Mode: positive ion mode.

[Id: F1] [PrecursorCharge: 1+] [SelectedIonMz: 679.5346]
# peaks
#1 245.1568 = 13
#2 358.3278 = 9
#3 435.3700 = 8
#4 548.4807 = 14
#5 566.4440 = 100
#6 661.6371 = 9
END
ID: Unassigned. Elutes at 13.0 min.

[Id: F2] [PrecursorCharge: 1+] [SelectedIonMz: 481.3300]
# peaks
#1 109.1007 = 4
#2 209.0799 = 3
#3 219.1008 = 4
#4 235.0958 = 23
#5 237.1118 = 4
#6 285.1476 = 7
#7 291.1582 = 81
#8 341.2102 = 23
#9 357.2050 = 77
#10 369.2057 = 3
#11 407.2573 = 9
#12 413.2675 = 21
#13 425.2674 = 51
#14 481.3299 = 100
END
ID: Tentative composition C31H45O4+. Elutes at 12.8 min.
Peaks:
  481.3299 = precursor
  425.2674 = C27H37O4+ (loss of C4H8)
  413.2675 = C26H37O4+ (loss of C5H8)
  407.2573 = C27H35O3+ (loss of C4H10O)
  369.2057 = C23H29O4+
  357.2050 = C22H29O4+
  341.2102 = C22H29O3+
  291.1582 = C17H23O4+
  285.1476 = C18H21O3+
  237.1118 = C13H17O4+
  235.0958 = C13H15O4+
  219.1008 = C13H15O3+
  209.0799 = C11H13O4+
  109.1007 = C8H13+

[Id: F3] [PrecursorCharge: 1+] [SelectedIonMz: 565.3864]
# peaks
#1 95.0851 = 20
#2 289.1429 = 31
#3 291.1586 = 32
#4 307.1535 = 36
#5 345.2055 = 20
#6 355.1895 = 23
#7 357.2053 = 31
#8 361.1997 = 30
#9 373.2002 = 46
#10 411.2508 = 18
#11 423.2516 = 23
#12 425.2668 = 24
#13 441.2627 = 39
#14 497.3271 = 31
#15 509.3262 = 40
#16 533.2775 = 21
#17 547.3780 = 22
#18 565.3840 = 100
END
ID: Ion formula C36H53O5+; adduct and structure open. Likely class: Prenol lipids. Elutes at 12.8 min.
Peaks:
  565.3840 = precursor
  547.3780 = C36H51O4+ (loss of H2O)
  509.3262 = C32H45O5+ (loss of C4H8)
  441.2627 = C27H37O5+
  425.2668 = C27H37O4+
  423.2516 = C27H35O4+
  411.2508 = C26H35O4+
  373.2002 = C22H29O5+
  361.1997 = C21H29O5+
  357.2053 = C22H29O4+
  355.1895 = C22H27O4+
  345.2055 = C21H29O4+
  307.1535 = C17H23O5+
  291.1586 = C17H23O4+
  289.1429 = C17H21O4+
  95.0851 = C7H11+

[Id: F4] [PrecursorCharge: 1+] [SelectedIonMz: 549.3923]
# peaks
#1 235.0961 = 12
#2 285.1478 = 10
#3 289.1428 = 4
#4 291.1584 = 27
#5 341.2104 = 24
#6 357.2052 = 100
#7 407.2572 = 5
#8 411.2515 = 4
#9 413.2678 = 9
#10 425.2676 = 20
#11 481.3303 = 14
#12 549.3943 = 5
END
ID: Tentative composition C36H53O4+. Likely class: Prenol lipids. Elutes at 12.7 min.
Peaks:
  549.3943 = precursor
  481.3303 = C31H45O4+ (loss of C5H8)
  425.2676 = C27H37O4+
  413.2678 = C26H37O4+
  411.2515 = C26H35O4+
  407.2572 = C27H35O3+
  357.2052 = C22H29O4+
  341.2104 = C22H29O3+
  291.1584 = C17H23O4+
  289.1428 = C17H21O4+
  285.1478 = C18H21O3+
  235.0961 = C13H15O4+

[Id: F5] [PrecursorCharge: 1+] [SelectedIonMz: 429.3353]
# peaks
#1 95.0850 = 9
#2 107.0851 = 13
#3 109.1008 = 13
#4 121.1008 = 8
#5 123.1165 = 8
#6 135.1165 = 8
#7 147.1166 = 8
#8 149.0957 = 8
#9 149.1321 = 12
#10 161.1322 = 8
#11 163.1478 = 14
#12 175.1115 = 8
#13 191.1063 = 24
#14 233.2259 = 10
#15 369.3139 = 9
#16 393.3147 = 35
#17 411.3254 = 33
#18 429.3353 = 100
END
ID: Ion formula C28H45O3+; adduct and structure open. Elutes at 12.2 min.
Peaks:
  429.3353 = precursor
  411.3254 = C28H43O2+ (loss of H2O)
  393.3147 = C28H41O+ (loss of 2 H2O)
  369.3139 = C26H41O+ (loss of C2H4O2)
  233.2259 = C17H29+
  191.1063 = C12H15O2+
  175.1115 = C12H15O+
  163.1478 = C12H19+
  161.1322 = C12H17+
  149.1321 = C11H17+
  149.0957 = C10H13O+
  147.1166 = C11H15+
  135.1165 = C10H15+
  123.1165 = C9H15+
  121.1008 = C9H13+
  109.1008 = C8H13+
  107.0851 = C8H11+
  95.0850 = C7H11+

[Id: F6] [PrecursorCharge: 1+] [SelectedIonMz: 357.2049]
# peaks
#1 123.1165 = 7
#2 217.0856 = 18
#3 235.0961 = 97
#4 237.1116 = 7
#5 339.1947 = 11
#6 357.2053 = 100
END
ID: Ion formula C22H29O4+; adduct and structure open. Possibly formed in the source. Elutes at 12.9 min.
Peaks:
  357.2053 = precursor
  339.1947 = C22H27O3+ (loss of H2O)
  237.1116 = C13H17O4+
  235.0961 = C13H15O4+
  217.0856 = C13H13O3+
  123.1165 = C9H15+

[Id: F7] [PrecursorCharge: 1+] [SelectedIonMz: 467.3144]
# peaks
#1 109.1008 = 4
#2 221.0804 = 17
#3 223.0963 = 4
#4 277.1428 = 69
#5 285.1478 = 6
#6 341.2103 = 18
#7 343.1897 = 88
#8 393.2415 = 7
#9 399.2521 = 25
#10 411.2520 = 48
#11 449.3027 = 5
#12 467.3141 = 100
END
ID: Tentative composition C30H43O4+. Elutes at 12.2 min.
Peaks:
  467.3141 = precursor
  449.3027 = C30H41O3+ (loss of H2O)
  411.2520 = C26H35O4+ (loss of C4H8)
  399.2521 = C25H35O4+ (loss of C5H8)
  393.2415 = C26H33O3+ (loss of C4H10O)
  343.1897 = C21H27O4+
  341.2103 = C22H29O3+
  285.1478 = C18H21O3+
  277.1428 = C16H21O4+
  223.0963 = C12H15O4+
  221.0804 = C12H13O4+
  109.1008 = C8H13+
Chance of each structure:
  C=C(C)C1CCC(C)(O)C(C2=C(O)C(CC=C(C)C)(CC=C(C)C)C(=O)C(C(=O)C(C)C)=C2O)C1 as [M+H-H2O]+: 27%
  CC(C)=CCC1CC2(C)C(=O)C(C(=O)C(C)C)(C(=O)C3=C2OC(C)(C)C=C3)C1(C)CC=C(C)C as [M+H]+: 7%
  CC(C)=CCC1(CC=C(C)C)C(=O)C(C(=O)C(C)C)=C(O)C2=C1OC(C)(C)C1CCC(C)(O)C1C2 as [M+H-H2O]+: 5%
  something else: 61%

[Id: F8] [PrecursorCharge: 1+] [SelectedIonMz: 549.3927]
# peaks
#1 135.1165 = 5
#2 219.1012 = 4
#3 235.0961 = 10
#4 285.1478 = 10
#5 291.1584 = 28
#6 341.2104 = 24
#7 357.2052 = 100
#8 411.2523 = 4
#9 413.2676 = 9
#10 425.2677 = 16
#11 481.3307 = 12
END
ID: Tentative composition C36H53O4+. Likely class: Prenol lipids. Elutes at 12.4 min.
Peaks:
  481.3307 = C31H45O4+ (loss of C5H8)
  425.2677 = C27H37O4+
  413.2676 = C26H37O4+
  411.2523 = C26H35O4+
  357.2052 = C22H29O4+
  341.2104 = C22H29O3+
  291.1584 = C17H23O4+
  285.1478 = C18H21O3+
  235.0961 = C13H15O4+
  219.1012 = C13H15O3+
  135.1165 = C10H15+

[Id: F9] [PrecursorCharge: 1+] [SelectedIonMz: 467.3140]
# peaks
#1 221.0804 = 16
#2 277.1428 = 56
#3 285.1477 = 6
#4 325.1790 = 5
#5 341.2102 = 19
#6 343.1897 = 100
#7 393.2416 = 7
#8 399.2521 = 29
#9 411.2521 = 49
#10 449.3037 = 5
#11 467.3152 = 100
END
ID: Tentative composition C30H43O4+. Elutes at 11.9 min.
Peaks:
  467.3152 = precursor
  449.3037 = C30H41O3+ (loss of H2O)
  411.2521 = C26H35O4+ (loss of C4H8)
  399.2521 = C25H35O4+ (loss of C5H8)
  393.2416 = C26H33O3+ (loss of C4H10O)
  343.1897 = C21H27O4+
  341.2102 = C22H29O3+
  325.1790 = C21H25O3+
  285.1477 = C18H21O3+
  277.1428 = C16H21O4+
  221.0804 = C12H13O4+
Chance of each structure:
  C=C(C)C1CCC(C)(O)C(C2=C(O)C(CC=C(C)C)(CC=C(C)C)C(=O)C(C(=O)C(C)C)=C2O)C1 as [M+H-H2O]+: 27%
  CC(C)=CCC1CC2(C)C(=O)C(C(=O)C(C)C)(C(=O)C3=C2OC(C)(C)C=C3)C1(C)CC=C(C)C as [M+H]+: 7%
  CC(C)=CCC1(CC=C(C)C)C(=O)C(C(=O)C(C)C)=C(O)C2=C1OC(C)(C)C1CCC(C)(O)C1C2 as [M+H-H2O]+: 5%
  something else: 61%

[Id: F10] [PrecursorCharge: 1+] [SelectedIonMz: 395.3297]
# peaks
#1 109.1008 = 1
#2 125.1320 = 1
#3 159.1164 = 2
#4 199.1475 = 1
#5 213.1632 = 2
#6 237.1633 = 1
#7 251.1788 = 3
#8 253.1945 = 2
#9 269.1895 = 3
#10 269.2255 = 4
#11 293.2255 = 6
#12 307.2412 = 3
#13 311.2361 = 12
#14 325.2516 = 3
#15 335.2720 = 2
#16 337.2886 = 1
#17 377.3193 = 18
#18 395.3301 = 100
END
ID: Ion formula C28H43O+; adduct and structure open. Likely class: Steroids and steroid derivatives. Elutes at 12.1 min.
Peaks:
  395.3301 = precursor
  377.3193 = C28H41+ (loss of H2O)
  337.2886 = C25H37+ (loss of C3H6O)
  335.2720 = C25H35+ (loss of C3H8O)
  325.2516 = C23H33O+ (loss of C5H10)
  311.2361 = C22H31O+ (loss of C6H12)
  307.2412 = C23H31+ (loss of C5H12O)
  293.2255 = C22H29+
  269.2255 = C20H29+
  269.1895 = C19H25O+
  253.1945 = C19H25+
  251.1788 = C19H23+
  237.1633 = C18H21+
  213.1632 = C16H21+
  199.1475 = C15H19+
  159.1164 = C12H15+
  125.1320 = C9H17+
  109.1008 = C8H13+

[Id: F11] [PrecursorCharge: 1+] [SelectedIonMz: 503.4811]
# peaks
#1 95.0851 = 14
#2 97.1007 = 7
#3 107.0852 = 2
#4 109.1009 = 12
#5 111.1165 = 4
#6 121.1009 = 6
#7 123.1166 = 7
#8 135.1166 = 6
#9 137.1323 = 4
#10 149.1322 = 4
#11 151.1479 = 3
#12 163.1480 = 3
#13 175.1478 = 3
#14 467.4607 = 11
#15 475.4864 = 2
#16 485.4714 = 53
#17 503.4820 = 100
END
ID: Ion formula C34H63O2+; adduct and structure open. Likely class: Fatty Acyls. Elutes at 13.0 min.
Peaks:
  503.4820 = precursor
  485.4714 = C34H61O+ (loss of H2O)
  475.4864 = C33H63O+ (loss of CO)
  467.4607 = C34H59+ (loss of 2 H2O)
  175.1478 = C13H19+
  163.1480 = C12H19+
  151.1479 = C11H19+
  149.1322 = C11H17+
  137.1323 = C10H17+
  135.1166 = C10H15+
  123.1166 = C9H15+
  121.1009 = C9H13+
  111.1165 = C8H15+
  109.1009 = C8H13+
  107.0852 = C8H11+
  97.1007 = C7H13+
  95.0851 = C7H11+

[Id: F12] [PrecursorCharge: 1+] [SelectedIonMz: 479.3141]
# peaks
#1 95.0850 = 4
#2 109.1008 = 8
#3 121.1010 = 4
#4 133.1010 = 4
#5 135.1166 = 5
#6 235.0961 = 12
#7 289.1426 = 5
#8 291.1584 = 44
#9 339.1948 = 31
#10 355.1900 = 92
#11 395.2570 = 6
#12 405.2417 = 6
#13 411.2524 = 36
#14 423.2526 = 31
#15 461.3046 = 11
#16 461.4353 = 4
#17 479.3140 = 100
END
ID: Ion formula C31H43O4+; adduct and structure open. Elutes at 11.8 min.
Peaks:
  479.3140 = precursor
  461.3046 = C31H41O3+ (loss of H2O)
  423.2526 = C27H35O4+ (loss of C4H8)
  411.2524 = C26H35O4+ (loss of C5H8)
  405.2417 = C27H33O3+ (loss of C4H10O)
  395.2570 = C26H35O3+ (loss of C5H8O)
  355.1900 = C22H27O4+
  339.1948 = C22H27O3+
  291.1584 = C17H23O4+
  289.1426 = C17H21O4+
  235.0961 = C13H15O4+
  135.1166 = C10H15+
  133.1010 = C10H13+
  121.1010 = C9H13+
  109.1008 = C8H13+
  95.0850 = C7H11+

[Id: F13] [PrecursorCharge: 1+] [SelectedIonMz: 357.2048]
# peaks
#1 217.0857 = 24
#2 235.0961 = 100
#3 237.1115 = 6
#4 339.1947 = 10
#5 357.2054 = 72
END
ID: Ion formula C22H29O4+; adduct and structure open. Possibly formed in the source. Elutes at 12.7 min.
Peaks:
  357.2054 = precursor
  339.1947 = C22H27O3+ (loss of H2O)
  237.1115 = C13H17O4+
  235.0961 = C13H15O4+
  217.0857 = C13H13O3+

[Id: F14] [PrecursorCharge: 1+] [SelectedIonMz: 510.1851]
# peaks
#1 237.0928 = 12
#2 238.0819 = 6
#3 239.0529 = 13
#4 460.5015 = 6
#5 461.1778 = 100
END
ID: Unassigned. Elutes at 12.6 min.

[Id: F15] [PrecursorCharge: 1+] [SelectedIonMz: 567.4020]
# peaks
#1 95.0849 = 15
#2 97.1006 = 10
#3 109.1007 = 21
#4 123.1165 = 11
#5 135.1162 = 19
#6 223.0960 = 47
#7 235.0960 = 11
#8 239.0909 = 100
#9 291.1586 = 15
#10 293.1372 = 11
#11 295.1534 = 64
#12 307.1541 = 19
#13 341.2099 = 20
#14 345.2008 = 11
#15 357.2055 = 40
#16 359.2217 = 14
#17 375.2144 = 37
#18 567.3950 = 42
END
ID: Ion formula C36H55O5+; adduct and structure open. Likely class: Prenol lipids. Elutes at 13.1 min.
Peaks:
  375.2144 = C22H31O5+
  359.2217 = C22H31O4+
  357.2055 = C22H29O4+
  341.2099 = C22H29O3+
  307.1541 = C17H23O5+
  295.1534 = C16H23O5+
  293.1372 = C16H21O5+
  291.1586 = C17H23O4+
  239.0909 = C12H15O5+
  235.0960 = C13H15O4+
  223.0960 = C12H15O4+
  135.1162 = C10H15+
  123.1165 = C9H15+
  109.1007 = C8H13+
  97.1006 = C7H13+
  95.0849 = C7H11+

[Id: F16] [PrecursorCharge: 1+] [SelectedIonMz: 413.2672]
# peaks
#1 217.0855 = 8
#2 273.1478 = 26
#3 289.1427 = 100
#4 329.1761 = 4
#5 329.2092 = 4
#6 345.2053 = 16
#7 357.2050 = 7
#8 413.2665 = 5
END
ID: Ion formula C26H37O4+; adduct and structure open. Elutes at 11.8 min.
Peaks:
  413.2665 = precursor
  357.2050 = C22H29O4+ (loss of C4H8)
  345.2053 = C21H29O4+ (loss of C5H8)
  329.2092 = C21H29O3+ (loss of C5H8O)
  289.1427 = C17H21O4+
  273.1478 = C17H21O3+
  217.0855 = C13H13O3+

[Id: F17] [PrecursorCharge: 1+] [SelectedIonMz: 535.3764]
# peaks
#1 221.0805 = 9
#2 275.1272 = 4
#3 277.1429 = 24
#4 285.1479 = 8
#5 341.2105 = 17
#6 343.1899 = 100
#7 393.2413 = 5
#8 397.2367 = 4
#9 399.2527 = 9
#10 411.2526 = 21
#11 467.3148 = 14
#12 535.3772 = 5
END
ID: Tentative composition C35H51O4+. Likely class: Prenol lipids. Elutes at 12.0 min.
Peaks:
  535.3772 = precursor
  467.3148 = C30H43O4+ (loss of C5H8)
  411.2526 = C26H35O4+
  399.2527 = C25H35O4+
  397.2367 = C25H33O4+
  393.2413 = C26H33O3+
  343.1899 = C21H27O4+
  341.2105 = C22H29O3+
  285.1479 = C18H21O3+
  277.1429 = C16H21O4+
  275.1272 = C16H19O4+
  221.0805 = C12H13O4+

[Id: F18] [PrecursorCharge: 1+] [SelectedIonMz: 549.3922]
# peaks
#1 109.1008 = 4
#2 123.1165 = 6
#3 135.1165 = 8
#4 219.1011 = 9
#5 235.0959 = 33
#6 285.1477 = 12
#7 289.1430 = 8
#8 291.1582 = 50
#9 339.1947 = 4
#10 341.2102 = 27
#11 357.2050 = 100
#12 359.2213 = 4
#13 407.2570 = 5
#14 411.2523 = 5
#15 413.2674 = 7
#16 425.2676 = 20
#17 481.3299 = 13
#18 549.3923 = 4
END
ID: Tentative composition C36H53O4+. Likely class: Prenol lipids. Elutes at 12.9 min.
Peaks:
  549.3923 = precursor
  481.3299 = C31H45O4+ (loss of C5H8)
  425.2676 = C27H37O4+
  413.2674 = C26H37O4+
  411.2523 = C26H35O4+
  407.2570 = C27H35O3+
  359.2213 = C22H31O4+
  357.2050 = C22H29O4+
  341.2102 = C22H29O3+
  339.1947 = C22H27O3+
  291.1582 = C17H23O4+
  289.1430 = C17H21O4+
  285.1477 = C18H21O3+
  235.0959 = C13H15O4+
  219.1011 = C13H15O3+
  135.1165 = C10H15+
  123.1165 = C9H15+
  109.1008 = C8H13+

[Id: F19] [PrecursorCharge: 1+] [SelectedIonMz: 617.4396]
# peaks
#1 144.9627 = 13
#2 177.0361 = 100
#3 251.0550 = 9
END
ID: Not annotated. Elutes at 12.6 min.

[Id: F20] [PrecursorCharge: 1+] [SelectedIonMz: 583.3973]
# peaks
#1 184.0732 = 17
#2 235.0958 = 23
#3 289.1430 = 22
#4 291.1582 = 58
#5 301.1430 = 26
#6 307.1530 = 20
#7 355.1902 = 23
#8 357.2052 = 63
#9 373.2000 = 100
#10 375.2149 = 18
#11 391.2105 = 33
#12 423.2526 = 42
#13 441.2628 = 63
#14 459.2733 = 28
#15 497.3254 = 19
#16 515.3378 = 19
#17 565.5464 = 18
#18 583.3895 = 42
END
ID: Ion formula C36H55O6+; adduct and structure open. Elutes at 13.1 min.
Peaks:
  497.3254 = C31H45O5+ (loss of C5H10O)
  459.2733 = C27H39O6+
  441.2628 = C27H37O5+
  423.2526 = C27H35O4+
  391.2105 = C22H31O6+
  375.2149 = C22H31O5+
  373.2000 = C22H29O5+
  357.2052 = C22H29O4+
  355.1902 = C22H27O4+
  307.1530 = C17H23O5+
  301.1430 = C18H21O4+
  291.1582 = C17H23O4+
  289.1430 = C17H21O4+
  235.0958 = C13H15O4+
  184.0732 = C9H12O4+•

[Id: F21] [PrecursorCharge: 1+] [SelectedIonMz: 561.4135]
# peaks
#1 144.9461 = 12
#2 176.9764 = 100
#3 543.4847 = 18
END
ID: No annotation. Elutes at 12.1 min.

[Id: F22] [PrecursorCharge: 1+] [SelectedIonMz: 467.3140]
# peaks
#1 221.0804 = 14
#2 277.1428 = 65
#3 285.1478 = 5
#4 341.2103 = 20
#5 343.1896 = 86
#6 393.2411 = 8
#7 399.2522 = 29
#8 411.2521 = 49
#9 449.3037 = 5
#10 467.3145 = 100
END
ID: Tentative composition C30H43O4+. Possibly formed in the source. Elutes at 12.0 min.
Peaks:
  467.3145 = precursor
  449.3037 = C30H41O3+ (loss of H2O)
  411.2521 = C26H35O4+ (loss of C4H8)
  399.2522 = C25H35O4+ (loss of C5H8)
  393.2411 = C26H33O3+ (loss of C4H10O)
  343.1896 = C21H27O4+
  341.2103 = C22H29O3+
  285.1478 = C18H21O3+
  277.1428 = C16H21O4+
  221.0804 = C12H13O4+

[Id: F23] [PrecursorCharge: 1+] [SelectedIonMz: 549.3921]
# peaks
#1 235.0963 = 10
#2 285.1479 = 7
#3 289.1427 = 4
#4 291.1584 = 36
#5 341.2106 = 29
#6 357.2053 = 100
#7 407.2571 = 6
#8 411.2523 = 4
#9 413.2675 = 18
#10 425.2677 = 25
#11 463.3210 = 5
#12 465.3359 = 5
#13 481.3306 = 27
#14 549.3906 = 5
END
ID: Tentative composition C36H53O4+. Likely class: Prenol lipids. Elutes at 13.2 min.
Peaks:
  549.3906 = precursor
  481.3306 = C31H45O4+ (loss of C5H8)
  465.3359 = C31H45O3+ (loss of C5H8O)
  463.3210 = C31H43O3+ (loss of C5H10O)
  425.2677 = C27H37O4+
  413.2675 = C26H37O4+
  411.2523 = C26H35O4+
  407.2571 = C27H35O3+
  357.2053 = C22H29O4+
  341.2106 = C22H29O3+
  291.1584 = C17H23O4+
  289.1427 = C17H21O4+
  285.1479 = C18H21O3+
  235.0963 = C13H15O4+

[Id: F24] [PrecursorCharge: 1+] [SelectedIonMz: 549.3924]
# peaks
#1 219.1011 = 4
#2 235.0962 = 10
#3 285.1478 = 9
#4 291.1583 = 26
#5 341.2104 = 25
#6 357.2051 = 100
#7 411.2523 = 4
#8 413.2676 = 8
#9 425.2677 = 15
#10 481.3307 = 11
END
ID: Tentative composition C36H53O4+. Likely class: Prenol lipids. Elutes at 12.5 min.
Peaks:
  481.3307 = C31H45O4+ (loss of C5H8)
  425.2677 = C27H37O4+
  413.2676 = C26H37O4+
  411.2523 = C26H35O4+
  357.2051 = C22H29O4+
  341.2104 = C22H29O3+
  291.1583 = C17H23O4+
  285.1478 = C18H21O3+
  235.0962 = C13H15O4+
  219.1011 = C13H15O3+

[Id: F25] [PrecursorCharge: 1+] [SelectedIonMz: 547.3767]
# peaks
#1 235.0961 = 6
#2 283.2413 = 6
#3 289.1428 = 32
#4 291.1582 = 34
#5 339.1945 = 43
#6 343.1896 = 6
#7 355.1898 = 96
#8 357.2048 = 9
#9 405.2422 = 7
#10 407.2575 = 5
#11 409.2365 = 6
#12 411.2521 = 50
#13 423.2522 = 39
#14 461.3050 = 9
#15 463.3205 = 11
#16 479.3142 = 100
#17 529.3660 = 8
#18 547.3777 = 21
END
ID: Tentative composition C36H51O4+. Another ion of the same compound would help confirm this. Elutes at 12.3 min.
Peaks:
  547.3777 = precursor
  529.3660 = C36H49O3+ (loss of H2O)
  479.3142 = C31H43O4+ (loss of C5H8)
  463.3205 = C31H43O3+ (loss of C5H8O)
  461.3050 = C31H41O3+ (loss of C5H10O)
  423.2522 = C27H35O4+
  411.2521 = C26H35O4+
  409.2365 = C26H33O4+
  407.2575 = C27H35O3+
  405.2422 = C27H33O3+
  357.2048 = C22H29O4+
  355.1898 = C22H27O4+
  343.1896 = C21H27O4+
  339.1945 = C22H27O3+
  291.1582 = C17H23O4+
  289.1428 = C17H21O4+
  283.2413 = C21H31+
  235.0961 = C13H15O4+

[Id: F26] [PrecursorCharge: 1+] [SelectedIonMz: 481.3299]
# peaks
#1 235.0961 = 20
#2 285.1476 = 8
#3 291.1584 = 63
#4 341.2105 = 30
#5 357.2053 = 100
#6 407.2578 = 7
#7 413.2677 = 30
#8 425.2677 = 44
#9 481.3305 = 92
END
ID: Tentative composition C31H45O4+. Elutes at 12.7 min.
Peaks:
  481.3305 = precursor
  425.2677 = C27H37O4+ (loss of C4H8)
  413.2677 = C26H37O4+ (loss of C5H8)
  407.2578 = C27H35O3+ (loss of C4H10O)
  357.2053 = C22H29O4+
  341.2105 = C22H29O3+
  291.1584 = C17H23O4+
  285.1476 = C18H21O3+
  235.0961 = C13H15O4+

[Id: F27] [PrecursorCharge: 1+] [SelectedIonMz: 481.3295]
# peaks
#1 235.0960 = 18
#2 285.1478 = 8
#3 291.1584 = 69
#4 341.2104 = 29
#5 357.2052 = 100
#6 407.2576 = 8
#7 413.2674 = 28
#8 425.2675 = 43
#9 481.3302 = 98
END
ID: Tentative composition C31H45O4+. Elutes at 13.0 min.
Peaks:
  481.3302 = precursor
  425.2675 = C27H37O4+ (loss of C4H8)
  413.2674 = C26H37O4+ (loss of C5H8)
  407.2576 = C27H35O3+ (loss of C4H10O)
  357.2052 = C22H29O4+
  341.2104 = C22H29O3+
  291.1584 = C17H23O4+
  285.1478 = C18H21O3+
  235.0960 = C13H15O4+

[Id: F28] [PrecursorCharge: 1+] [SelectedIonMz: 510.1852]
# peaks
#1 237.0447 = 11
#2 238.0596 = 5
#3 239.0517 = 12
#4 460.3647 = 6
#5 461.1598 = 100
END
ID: No confident match or formula. Elutes at 12.5 min.

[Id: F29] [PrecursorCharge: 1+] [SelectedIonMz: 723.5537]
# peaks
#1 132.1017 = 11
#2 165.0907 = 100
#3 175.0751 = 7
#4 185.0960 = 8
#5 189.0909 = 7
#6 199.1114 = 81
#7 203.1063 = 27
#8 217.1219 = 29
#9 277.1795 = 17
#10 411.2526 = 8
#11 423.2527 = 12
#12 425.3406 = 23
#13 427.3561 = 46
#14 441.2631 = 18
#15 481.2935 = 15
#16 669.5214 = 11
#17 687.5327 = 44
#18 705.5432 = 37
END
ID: Likely formula C46H74O6 ([M+H]+, ion C46H75O6+). Elutes at 12.7 min.
Peaks:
  705.5432 = C46H73O5+ (loss of H2O)
  687.5327 = C46H71O4+ (loss of 2 H2O)
  669.5214 = C46H69O3+ (loss of 3 H2O)
  481.2935 = C30H41O5+
  441.2631 = C27H37O5+
  427.3561 = C29H47O2+
  425.3406 = C29H45O2+
  423.2527 = C27H35O4+
  411.2526 = C26H35O4+
  277.1795 = C17H25O3+
  217.1219 = C14H17O2+
  203.1063 = C13H15O2+
  199.1114 = C14H15O+
  189.0909 = C12H13O2+
  185.0960 = C13H13O+
  175.0751 = C11H11O2+
  165.0907 = C10H13O2+

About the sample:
Source given for the study: soil microbial community
Instrument: LTQ Orbitrap Velos Pro
Study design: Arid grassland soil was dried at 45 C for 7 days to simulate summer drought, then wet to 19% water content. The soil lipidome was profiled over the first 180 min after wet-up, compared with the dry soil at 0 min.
Material: arid grassland soil
Treatment: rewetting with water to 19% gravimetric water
Time: 20 min after wet-up
Method: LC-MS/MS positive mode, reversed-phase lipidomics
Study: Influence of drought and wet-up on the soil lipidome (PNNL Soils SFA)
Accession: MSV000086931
